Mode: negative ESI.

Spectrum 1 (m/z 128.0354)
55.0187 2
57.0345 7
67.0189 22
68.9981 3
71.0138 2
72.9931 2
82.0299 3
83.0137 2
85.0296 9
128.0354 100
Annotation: Composition C5H6NO3-; not identified further. CE 27.5.
Peak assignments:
m/z 55.0187 C3H3O- (C2H3NO2 lost)
m/z 57.0345 C3H5O- (C2HNO2 lost)
m/z 67.0189 C4H3O- (CH3NO2 lost)
m/z 68.9981 C3HO2- (C2H5NO lost)
m/z 71.0138 C3H3O2- (C2H3NO lost)
m/z 72.9931 C2HO3- (C3H5N lost)
m/z 82.0299 C4H4NO- (CH2O2 lost)
m/z 83.0137 C4H3O2- (CH3NO lost)
m/z 85.0296 C4H5O2- (HNCO lost)
m/z 128.0354 C5H6NO3- (precursor)

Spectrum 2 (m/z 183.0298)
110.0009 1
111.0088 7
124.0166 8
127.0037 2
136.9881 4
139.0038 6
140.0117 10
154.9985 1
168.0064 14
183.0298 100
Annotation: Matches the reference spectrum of Methylgallate. Formula C8H8O5, ion [M-H]-, structure COC(=O)c1cc(O)c(O)c(O)c1. Class: Benzenoids > Benzene and substituted derivatives. CE 27.5.
Peak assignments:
m/z 111.0088 C5H3O3- (C3H4O2 lost)
m/z 124.0166 C6H4O3-•
m/z 127.0037 C5H3O4- (C3H4O lost)
m/z 140.0117 C6H4O4-•
m/z 168.0064 C7H4O5-•
m/z 183.0298 C8H7O5- (precursor)

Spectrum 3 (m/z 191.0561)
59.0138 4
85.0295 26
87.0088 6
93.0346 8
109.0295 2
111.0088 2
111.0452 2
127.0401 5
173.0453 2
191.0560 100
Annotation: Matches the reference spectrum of Quinic acid. Formula C7H12O6, ion [M-H]-, structure O=C(O)C1(O)CC(O)C(O)C(O)C1. (Organic oxygen compounds > Organooxygen compounds). CE 27.5.
Peak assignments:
m/z 59.0138 C2H3O2- acetate or sugar cross-ring ion
m/z 85.0295 C4H5O2-
m/z 87.0088 C3H3O3-
m/z 93.0346 C6H5O- (CH6O5 lost)
m/z 109.0295 C6H5O2- (CH6O4 lost)
m/z 111.0452 C6H7O2- (CH4O4 lost)
m/z 127.0401 C6H7O3- (CH2O2 + H2O lost)
m/z 173.0453 C7H9O5- (H2O lost)
m/z 191.0560 C7H11O6- (precursor)

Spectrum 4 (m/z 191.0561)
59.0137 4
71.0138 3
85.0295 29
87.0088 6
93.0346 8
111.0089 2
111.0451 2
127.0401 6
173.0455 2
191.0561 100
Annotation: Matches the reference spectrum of Quinic acid. Formula C7H12O6, ion [M-H]-, structure O=C(O)C1(O)CC(O)C(O)C(O)C1. CE 27.5.
Peak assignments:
m/z 59.0137 C2H3O2- acetate or sugar cross-ring ion
m/z 71.0138 C3H3O2-
m/z 85.0295 C4H5O2-
m/z 87.0088 C3H3O3-
m/z 93.0346 C6H5O- (CH6O5 lost)
m/z 111.0451 C6H7O2- (CH4O4 lost)
m/z 127.0401 C6H7O3- (CH2O2 + H2O lost)
m/z 173.0455 C7H9O5- (H2O lost)
m/z 191.0561 C7H11O6- (precursor)

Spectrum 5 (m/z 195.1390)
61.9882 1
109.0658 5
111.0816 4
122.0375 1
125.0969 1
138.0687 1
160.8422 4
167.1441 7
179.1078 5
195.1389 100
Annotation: Composition C12H19O2-; not identified further. CE 27.5.
Peak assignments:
m/z 109.0658 C7H9O- (C5H10O lost)
m/z 111.0816 C7H11O- (C5H8O lost)
m/z 125.0969 C8H13O- (C4H6O lost)
m/z 138.0687 C8H10O2-•
m/z 167.1441 C11H19O- (CO lost)
m/z 179.1078 C11H15O2- (CH4 lost)
m/z 195.1389 C12H19O2- (precursor)

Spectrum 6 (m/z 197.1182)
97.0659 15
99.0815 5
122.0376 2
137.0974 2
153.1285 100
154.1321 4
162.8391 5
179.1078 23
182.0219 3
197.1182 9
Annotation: Composition C11H17O3-; not identified further. CE 27.5.
Peak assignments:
m/z 97.0659 C6H9O-
m/z 99.0815 C6H11O- (C5H6O2 lost)
m/z 153.1285 C10H17O- (CO2 lost)
m/z 179.1078 C11H15O2- (H2O lost)
m/z 197.1182 C11H17O3- (precursor)

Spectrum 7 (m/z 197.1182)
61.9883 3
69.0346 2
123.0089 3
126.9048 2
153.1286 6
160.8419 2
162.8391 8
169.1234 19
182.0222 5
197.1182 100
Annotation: Composition C11H17O3-; not identified further. CE 27.5.
Peak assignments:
m/z 69.0346 C4H5O-
m/z 153.1286 C10H17O- (CO2 lost)
m/z 169.1234 C10H17O2- (CO lost)
m/z 197.1182 C11H17O3- (precursor)

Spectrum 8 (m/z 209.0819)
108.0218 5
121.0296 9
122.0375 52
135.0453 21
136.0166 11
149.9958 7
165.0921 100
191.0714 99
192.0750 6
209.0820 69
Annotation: Composition C11H13O4-; not identified further. CE 27.5.
Peak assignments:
m/z 121.0296 C7H5O2- (C4H8O2 lost)
m/z 122.0375 C7H6O2-•
m/z 135.0453 C8H7O2- (C3H6O2 lost)
m/z 136.0166 C7H4O3-•
m/z 165.0921 C10H13O2- (CO2 lost)
m/z 191.0714 C11H11O3- (H2O lost)
m/z 209.0820 C11H13O4- (precursor)

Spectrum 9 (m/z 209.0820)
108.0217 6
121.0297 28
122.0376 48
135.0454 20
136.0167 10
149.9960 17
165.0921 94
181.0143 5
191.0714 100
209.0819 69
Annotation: Composition C11H13O4-; not identified further. CE 27.5.
Peak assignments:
m/z 121.0297 C7H5O2- (C4H8O2 lost)
m/z 122.0376 C7H6O2-•
m/z 135.0454 C8H7O2- (C3H6O2 lost)
m/z 136.0167 C7H4O3-•
m/z 165.0921 C10H13O2- (CO2 lost)
m/z 191.0714 C11H11O3- (H2O lost)
m/z 209.0819 C11H13O4- (precursor)

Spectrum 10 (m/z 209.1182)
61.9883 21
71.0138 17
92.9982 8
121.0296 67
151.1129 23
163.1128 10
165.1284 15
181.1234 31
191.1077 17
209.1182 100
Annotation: Composition C12H17O3-; not identified further. CE 27.5.
Peak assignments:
m/z 71.0138 C3H3O2-
m/z 121.0296 C7H5O2- (C5H12O lost)
m/z 151.1129 C10H15O- (C2H2O2 lost)
m/z 163.1128 C11H15O- (CH2O2 lost)
m/z 165.1284 C11H17O- (CO2 lost)
m/z 181.1234 C11H17O2- (CO lost)
m/z 191.1077 C12H15O2- (H2O lost)
m/z 209.1182 C12H17O3- (precursor)

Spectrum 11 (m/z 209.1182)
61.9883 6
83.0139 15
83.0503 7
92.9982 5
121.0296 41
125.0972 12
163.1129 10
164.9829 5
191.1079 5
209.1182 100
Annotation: Composition C12H17O3-; not identified further. CE 27.5.
Peak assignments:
m/z 83.0139 C4H3O2-
m/z 83.0503 C5H7O-
m/z 121.0296 C7H5O2- (C5H12O lost)
m/z 125.0972 C8H13O- (C4H4O2 lost)
m/z 163.1129 C11H15O- (CH2O2 lost)
m/z 191.1079 C12H15O2- (H2O lost)
m/z 209.1182 C12H17O3- (precursor)

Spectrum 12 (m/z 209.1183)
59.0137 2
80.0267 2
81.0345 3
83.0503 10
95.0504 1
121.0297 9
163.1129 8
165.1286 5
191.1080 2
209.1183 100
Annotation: Composition C12H17O3-; not identified further. CE 27.5.
Peak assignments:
m/z 59.0137 C2H3O2-
m/z 80.0267 C5H4O-•
m/z 81.0345 C5H5O-
m/z 83.0503 C5H7O-
m/z 95.0504 C6H7O-
m/z 121.0297 C7H5O2- (C5H12O lost)
m/z 163.1129 C11H15O- (CH2O2 lost)
m/z 165.1286 C11H17O- (CO2 lost)
m/z 191.1080 C12H15O2- (H2O lost)
m/z 209.1183 C12H17O3- (precursor)

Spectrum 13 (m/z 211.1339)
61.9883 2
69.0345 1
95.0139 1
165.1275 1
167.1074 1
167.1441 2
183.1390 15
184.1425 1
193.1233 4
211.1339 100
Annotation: Composition C12H19O3-; not identified further. Likely class: Fatty Acyls. CE 27.5.
Peak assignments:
m/z 69.0345 C4H5O-
m/z 95.0139 C5H3O2-
m/z 167.1074 C10H15O2- (C2H4O lost)
m/z 167.1441 C11H19O- (CO2 lost)
m/z 183.1390 C11H19O2- (CO lost)
m/z 193.1233 C12H17O2- (H2O lost)
m/z 211.1339 C12H19O3- (precursor)

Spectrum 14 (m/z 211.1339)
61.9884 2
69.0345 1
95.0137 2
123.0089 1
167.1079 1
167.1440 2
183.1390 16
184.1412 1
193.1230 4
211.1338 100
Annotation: Composition C12H19O3-; not identified further. Likely class: Fatty Acyls. CE 27.5.
Peak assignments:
m/z 69.0345 C4H5O-
m/z 95.0137 C5H3O2-
m/z 167.1079 C10H15O2- (C2H4O lost)
m/z 167.1440 C11H19O- (CO2 lost)
m/z 183.1390 C11H19O2- (CO lost)
m/z 193.1230 C12H17O2- (H2O lost)
m/z 211.1338 C12H19O3- (precursor)

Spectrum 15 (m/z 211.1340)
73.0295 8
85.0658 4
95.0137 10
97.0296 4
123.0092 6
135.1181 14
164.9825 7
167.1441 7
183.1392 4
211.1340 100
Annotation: Composition C12H19O3-; not identified further. CE 27.5.
Peak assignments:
m/z 73.0295 C3H5O2-
m/z 85.0658 C5H9O-
m/z 95.0137 C5H3O2-
m/z 97.0296 C5H5O2-
m/z 135.1181 C10H15- (C2H4O3 lost)
m/z 167.1441 C11H19O- (CO2 lost)
m/z 183.1392 C11H19O2- (CO lost)
m/z 211.1340 C12H19O3- (precursor)

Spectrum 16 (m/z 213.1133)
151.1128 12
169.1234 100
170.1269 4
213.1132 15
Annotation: Composition C11H17O4-; not identified further. CE 27.5.
Peak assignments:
m/z 151.1128 C10H15O- (CH2O3 lost)
m/z 169.1234 C10H17O2- (CO2 lost)
m/z 213.1132 C11H17O4- (precursor)

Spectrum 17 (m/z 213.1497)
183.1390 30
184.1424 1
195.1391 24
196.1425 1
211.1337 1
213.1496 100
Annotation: Composition C12H21O3-; not identified further. CE 27.5.
Peak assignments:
m/z 183.1390 C11H19O2- (CH2O lost)
m/z 195.1391 C12H19O2- (H2O lost)
m/z 213.1496 C12H21O3- (precursor)

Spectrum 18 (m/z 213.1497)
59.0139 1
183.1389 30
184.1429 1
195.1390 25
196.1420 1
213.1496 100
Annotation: Composition C12H21O3-; not identified further. CE 27.5.
Peak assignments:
m/z 183.1389 C11H19O2- (CH2O lost)
m/z 195.1390 C12H19O2- (H2O lost)
m/z 213.1496 C12H21O3- (precursor)

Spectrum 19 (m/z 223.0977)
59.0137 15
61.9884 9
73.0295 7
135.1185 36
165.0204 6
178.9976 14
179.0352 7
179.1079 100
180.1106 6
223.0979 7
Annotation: Likely formula C12H16O4 ([M-H]-, ion C12H15O4-). CE 27.5.
Peak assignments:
m/z 59.0137 C2H3O2-
m/z 73.0295 C3H5O2-
m/z 135.1185 C10H15- (C2O4 lost)
m/z 165.0204 C8H5O4- (C4H10 lost)
m/z 179.0352 C9H7O4- (C3H8 lost)
m/z 179.1079 C11H15O2- (CO2 lost)
m/z 223.0979 C12H15O4- (precursor)

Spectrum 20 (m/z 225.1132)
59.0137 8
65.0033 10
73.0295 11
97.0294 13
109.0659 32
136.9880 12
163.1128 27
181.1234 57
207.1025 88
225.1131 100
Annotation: Composition C12H17O4-; not identified further. CE 27.5.
Peak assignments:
m/z 59.0137 C2H3O2-
m/z 65.0033 C4HO-
m/z 73.0295 C3H5O2-
m/z 97.0294 C5H5O2-
m/z 109.0659 C7H9O-
m/z 163.1128 C11H15O- (CH2O3 lost)
m/z 181.1234 C11H17O2- (CO2 lost)
m/z 207.1025 C12H15O3- (H2O lost)
m/z 225.1131 C12H17O4- (precursor)

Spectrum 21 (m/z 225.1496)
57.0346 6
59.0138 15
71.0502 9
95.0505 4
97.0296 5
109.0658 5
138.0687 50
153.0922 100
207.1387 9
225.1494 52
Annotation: Composition C13H21O3-; not identified further. CE 27.5.
Peak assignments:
m/z 57.0346 C3H5O-
m/z 59.0138 C2H3O2-
m/z 71.0502 C4H7O-
m/z 95.0505 C6H7O-
m/z 97.0296 C5H5O2-
m/z 109.0658 C7H9O-
m/z 138.0687 C8H10O2-•
m/z 153.0922 C9H13O2- (C4H8O lost)
m/z 207.1387 C13H19O2- (H2O lost)
m/z 225.1494 C13H21O3- (precursor)

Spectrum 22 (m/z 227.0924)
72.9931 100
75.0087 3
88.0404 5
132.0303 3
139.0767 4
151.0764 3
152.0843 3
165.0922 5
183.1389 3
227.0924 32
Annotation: Composition C11H15O5-; not identified further. CE 27.5.
Peak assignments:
m/z 72.9931 C2HO3-
m/z 165.0922 C10H13O2- (CH2O3 lost)
m/z 227.0924 C11H15O5- (precursor)

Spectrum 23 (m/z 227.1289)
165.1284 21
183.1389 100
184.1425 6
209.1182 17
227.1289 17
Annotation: Composition C12H19O4-; not identified further. Likely class: Fatty Acyls. CE 27.5.
Peak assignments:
m/z 165.1284 C11H17O- (CH2O3 lost)
m/z 183.1389 C11H19O2- (CO2 lost)
m/z 209.1182 C12H17O3- (H2O lost)
m/z 227.1289 C12H19O4- (precursor)

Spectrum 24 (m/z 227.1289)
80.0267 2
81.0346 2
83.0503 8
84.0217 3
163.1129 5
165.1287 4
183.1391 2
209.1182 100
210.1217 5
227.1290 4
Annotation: Composition C12H19O4-; not identified further. CE 27.5.
Peak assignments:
m/z 83.0503 C5H7O-
m/z 163.1129 C11H15O- (CH2O2 + H2O lost)
m/z 165.1287 C11H17O- (CH2O3 lost)
m/z 209.1182 C12H17O3- (H2O lost)
m/z 227.1290 C12H19O4- (precursor)

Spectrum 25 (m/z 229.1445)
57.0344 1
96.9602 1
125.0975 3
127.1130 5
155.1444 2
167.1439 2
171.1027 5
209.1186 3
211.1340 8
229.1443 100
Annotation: Composition C12H21O4-; not identified further. CE 27.5.
Peak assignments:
m/z 57.0344 C3H5O-
m/z 125.0975 C8H13O-
m/z 127.1130 C8H15O-
m/z 155.1444 C10H19O- (C2H2O3 lost)
m/z 167.1439 C11H19O- (CH2O3 lost)
m/z 171.1027 C9H15O3- (C3H6O lost)
m/z 211.1340 C12H19O3- (H2O lost)
m/z 229.1443 C12H21O4- (precursor)

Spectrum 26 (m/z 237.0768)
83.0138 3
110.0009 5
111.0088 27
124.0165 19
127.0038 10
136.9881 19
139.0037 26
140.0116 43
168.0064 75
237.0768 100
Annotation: Likely formula C12H14O5 ([M-H]-, ion C12H13O5-). CE 27.5.
Candidates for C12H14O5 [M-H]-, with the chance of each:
3-methylbut-2-enyl 3,4,5-trihydroxybenzoate, CC(C)=CCOC(=O)c1cc(O)c(O)c(O)c1 0.33
not listed 0.67
Peak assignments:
m/z 83.0138 C4H3O2-
m/z 111.0088 C5H3O3-
m/z 124.0165 C6H4O3-•
m/z 127.0038 C5H3O4-
m/z 140.0116 C6H4O4-•
m/z 168.0064 C7H4O5-•
m/z 237.0768 C12H13O5- (precursor)

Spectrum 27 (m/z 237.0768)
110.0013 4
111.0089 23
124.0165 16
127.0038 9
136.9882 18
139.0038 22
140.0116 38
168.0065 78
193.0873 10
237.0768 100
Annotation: Likely formula C12H14O5 ([M-H]-, ion C12H13O5-). Likely class: Benzene and substituted derivatives. CE 27.5.
Candidates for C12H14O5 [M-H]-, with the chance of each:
3-methylbut-2-enyl 3,4,5-trihydroxybenzoate, CC(C)=CCOC(=O)c1cc(O)c(O)c(O)c1 0.33
not listed 0.67
Peak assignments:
m/z 111.0089 C5H3O3-
m/z 124.0165 C6H4O3-•
m/z 127.0038 C5H3O4-
m/z 140.0116 C6H4O4-•
m/z 168.0065 C7H4O5-•
m/z 193.0873 C11H13O3- (CO2 lost)
m/z 237.0768 C12H13O5- (precursor)

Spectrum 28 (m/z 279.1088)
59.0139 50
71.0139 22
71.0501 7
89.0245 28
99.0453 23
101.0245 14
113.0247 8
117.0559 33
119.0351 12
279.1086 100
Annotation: Likely formula C11H20O8 ([M-H]-, ion C11H19O8-). CE 27.5.
Peak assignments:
m/z 59.0139 C2H3O2-
m/z 71.0139 C3H3O2-
m/z 71.0501 C4H7O-
m/z 89.0245 C3H5O3-
m/z 99.0453 C5H7O2-
m/z 101.0245 C4H5O3-
m/z 113.0247 C5H5O3-
m/z 117.0559 C5H9O3-
m/z 119.0351 C4H7O4-
m/z 279.1086 C11H19O8- (precursor)

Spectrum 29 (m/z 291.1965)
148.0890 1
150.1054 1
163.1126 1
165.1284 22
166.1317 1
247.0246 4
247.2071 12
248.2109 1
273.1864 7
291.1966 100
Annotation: Likely formula C18H28O3 ([M-H]-, ion C18H27O3-). CE 27.5.
Candidates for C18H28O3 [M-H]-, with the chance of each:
8-[3-oxo-2-[(E)-pent-2-enyl]cyclopenten-1-yl]octanoic acid, CCC=CCC1=C(CCCCCCCC(=O)O)CCC1=O 0.28
10-OPDA, CCC=CCC1C=CC(=O)C1CCCCCCCC(=O)O 0.12
CCCCC=CC1CCC(=O)C1CC=CCCCC(=O)O 0.04
not listed 0.56
Peak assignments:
m/z 163.1126 C11H15O-
m/z 165.1284 C11H17O-
m/z 247.2071 C17H27O- (CO2 lost)
m/z 273.1864 C18H25O2- (H2O lost)
m/z 291.1966 C18H27O3- (precursor)

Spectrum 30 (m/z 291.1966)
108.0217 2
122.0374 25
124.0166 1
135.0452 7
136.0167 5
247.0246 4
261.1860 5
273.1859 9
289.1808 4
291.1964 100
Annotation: Likely formula C18H28O3 ([M-H]-, ion C18H27O3-). CE 27.5.
Peak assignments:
m/z 122.0374 C7H6O2-•
m/z 135.0452 C8H7O2-
m/z 136.0167 C7H4O3-•
m/z 261.1860 C17H25O2- (CH2O lost)
m/z 273.1859 C18H25O2- (H2O lost)
m/z 291.1964 C18H27O3- (precursor)

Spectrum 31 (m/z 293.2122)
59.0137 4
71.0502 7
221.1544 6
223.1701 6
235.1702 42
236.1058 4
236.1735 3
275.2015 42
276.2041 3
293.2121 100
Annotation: Composition C18H29O3-; not identified further. Likely class: Fatty Acyls. CE 27.5.
Peak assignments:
m/z 59.0137 C2H3O2-
m/z 71.0502 C4H7O-
m/z 221.1544 C14H21O2- (C4H8O lost)
m/z 223.1701 C14H23O2- (C4H6O lost)
m/z 235.1702 C15H23O2- (C3H6O lost)
m/z 275.2015 C18H27O2- (H2O lost)
m/z 293.2121 C18H29O3- (precursor)

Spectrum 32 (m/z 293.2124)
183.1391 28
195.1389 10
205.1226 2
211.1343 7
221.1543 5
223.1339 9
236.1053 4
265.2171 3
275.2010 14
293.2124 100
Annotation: Composition C18H29O3-; not identified further. CE 27.5.
Peak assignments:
m/z 183.1391 C11H19O2-
m/z 195.1389 C12H19O2- (C6H10O lost)
m/z 211.1343 C12H19O3- (C6H10 lost)
m/z 221.1543 C14H21O2- (C4H8O lost)
m/z 223.1339 C13H19O3- (C5H10 lost)
m/z 265.2171 C17H29O2- (CO lost)
m/z 293.2124 C18H29O3- (precursor)

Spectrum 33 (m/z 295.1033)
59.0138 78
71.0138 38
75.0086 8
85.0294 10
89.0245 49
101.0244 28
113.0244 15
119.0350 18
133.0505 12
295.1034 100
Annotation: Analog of Trehalose (OCC1OC(OC2OC(CO)C(O)C(O)C2O)C(O)C(O)C1O); mass difference -46.0055, -CH2O2. Likely C11H20O9, observed as [M-H]-. CE 27.5.
Peak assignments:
m/z 59.0138 C2H3O2-
m/z 71.0138 C3H3O2-
m/z 85.0294 C4H5O2-
m/z 89.0245 C3H5O3-
m/z 101.0244 C4H5O3-
m/z 113.0244 C5H5O3-
m/z 119.0350 C4H7O4-
m/z 133.0505 C5H9O4-
m/z 295.1034 C11H19O9- (precursor)

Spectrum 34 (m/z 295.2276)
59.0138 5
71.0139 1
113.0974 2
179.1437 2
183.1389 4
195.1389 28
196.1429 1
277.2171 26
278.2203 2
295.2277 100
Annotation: Composition C18H31O3-; not identified further. Likely class: Fatty Acyls. CE 27.5.
Peak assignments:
m/z 59.0138 C2H3O2-
m/z 113.0974 C7H13O-
m/z 179.1437 C12H19O-
m/z 183.1389 C11H19O2-
m/z 195.1389 C12H19O2-
m/z 277.2171 C18H29O2- (H2O lost)
m/z 295.2277 C18H31O3- (precursor)

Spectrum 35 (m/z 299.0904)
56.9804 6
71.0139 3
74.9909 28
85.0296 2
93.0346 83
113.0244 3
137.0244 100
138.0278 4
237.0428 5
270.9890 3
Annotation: Not annotated. CE 27.5.

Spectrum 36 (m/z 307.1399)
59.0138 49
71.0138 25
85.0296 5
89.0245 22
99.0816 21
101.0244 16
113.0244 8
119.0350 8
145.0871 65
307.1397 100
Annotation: Likely formula C13H24O8 ([M-H]-, ion C13H23O8-). Likely class: Fatty Acyls. CE 27.5.
Peak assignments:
m/z 59.0138 C2H3O2-
m/z 71.0138 C3H3O2-
m/z 85.0296 C4H5O2-
m/z 89.0245 C3H5O3-
m/z 99.0816 C6H11O-
m/z 101.0244 C4H5O3-
m/z 113.0244 C5H5O3-
m/z 119.0350 C4H7O4-
m/z 145.0871 C7H13O3-
m/z 307.1397 C13H23O8- (precursor)

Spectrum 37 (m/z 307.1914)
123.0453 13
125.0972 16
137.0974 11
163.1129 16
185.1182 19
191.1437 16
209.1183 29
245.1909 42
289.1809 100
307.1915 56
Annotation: Composition C18H27O4-; not identified further. CE 27.5.
Peak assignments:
m/z 123.0453 C7H7O2-
m/z 125.0972 C8H13O-
m/z 137.0974 C9H13O-
m/z 163.1129 C11H15O-
m/z 185.1182 C10H17O3-
m/z 191.1437 C13H19O-
m/z 209.1183 C12H17O3- (C6H10O lost)
m/z 245.1909 C17H25O- (CH2O3 lost)
m/z 289.1809 C18H25O3- (H2O lost)
m/z 307.1915 C18H27O4- (precursor)

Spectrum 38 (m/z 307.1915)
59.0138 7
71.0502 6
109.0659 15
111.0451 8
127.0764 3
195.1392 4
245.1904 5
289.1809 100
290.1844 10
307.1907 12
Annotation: Composition C18H27O4-; not identified further. CE 27.5.
Peak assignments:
m/z 59.0138 C2H3O2-
m/z 71.0502 C4H7O-
m/z 109.0659 C7H9O-
m/z 111.0451 C6H7O2-
m/z 289.1809 C18H25O3- (H2O lost)
m/z 307.1907 C18H27O4- (precursor)

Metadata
Organism listed for the study: Toxicodendron succedaneum
Instrument: Q Exactive
Title: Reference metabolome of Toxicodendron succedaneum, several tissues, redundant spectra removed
